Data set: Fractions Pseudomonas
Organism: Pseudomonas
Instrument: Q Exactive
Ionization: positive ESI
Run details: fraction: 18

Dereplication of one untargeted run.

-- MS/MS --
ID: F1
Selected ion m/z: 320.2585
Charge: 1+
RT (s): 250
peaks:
[320.2579,9999] = precursor,[303.2309,2192] = C20H31O2+ (NH3 lost),[285.2204,371] = C20H29O+ (H2O + NH3 lost),[274.1869,328],[261.1840,765] = C17H25O2+ (C3H9N lost)
[256.1774,377],[249.1850,1533] = C16H25O2+ (C4H9N lost),[244.7404,188],[233.1532,260] = C15H21O2+ (C5H13N lost),[228.2322,249] = C14H30NO+ (C6H4O lost)
[219.1376,794] = C14H19O2+ (C6H15N lost),[212.2369,209] = C14H30N+ (C6H4O2 lost),[199.8885,164],[177.0907,292] = C11H13O2+ (C9H21N lost),[122.0012,208]
[91.0542,994] = C7H7+,[84.0809,1102] = C5H10N+
Annotation: Ion C20H34NO2+, likely [M+H]+ of C20H33NO2; structure open. Estimated probability 0.83.

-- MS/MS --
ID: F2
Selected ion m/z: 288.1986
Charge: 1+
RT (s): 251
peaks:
[271.1721,7016] = C15H27O2S+ (NH3 lost),[227.2197,1244],[193.1585,2176] = C13H21O+ (C2H9NOS lost),[175.1479,5248] = C13H19+ (C2H11NO2S lost),[151.1480,9999] = C11H19+ (C4H11NO2S lost)
[149.1323,1501] = C11H17+ (C4H13NO2S lost),[147.1167,1012] = C11H15+ (C4H15NO2S lost),[137.0960,808] = C9H13O+ (C6H17NOS lost),[133.1010,2013] = C10H13+ (C5H17NO2S lost),[123.0803,752] = C8H11O+ (C7H19NOS lost)
[119.0854,1871] = C9H11+ (C6H19NO2S lost),[109.1011,3525] = C8H13+ (C7H17NO2S lost),[105.0697,789] = C8H9+ (C7H21NO2S lost),[97.1011,1150] = C7H13+ (C8H17NO2S lost),[95.0854,7621] = C7H11+ (C8H19NO2S lost)
[93.0698,959] = C7H9+ (C8H21NO2S lost),[83.0855,1251] = C6H11+,[81.0699,4355] = C6H9+
Annotation: Ion formula probably C15H30NO2S+. Estimated probability 0.63.

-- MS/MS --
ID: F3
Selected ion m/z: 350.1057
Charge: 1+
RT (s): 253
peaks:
[350.1052,8070] = precursor,[213.0580,390],[178.0319,9999] = C9H8NOS+ (C8H12O4 lost),[167.0519,285],[151.0753,322]
[141.0545,294],[139.0571,399],[121.0282,1089] = C7H5O2+,[120.0437,195]
Annotation: Formula C17H19NO5S ([M+H]+), rings plus double bonds: 9. No structure assigned.
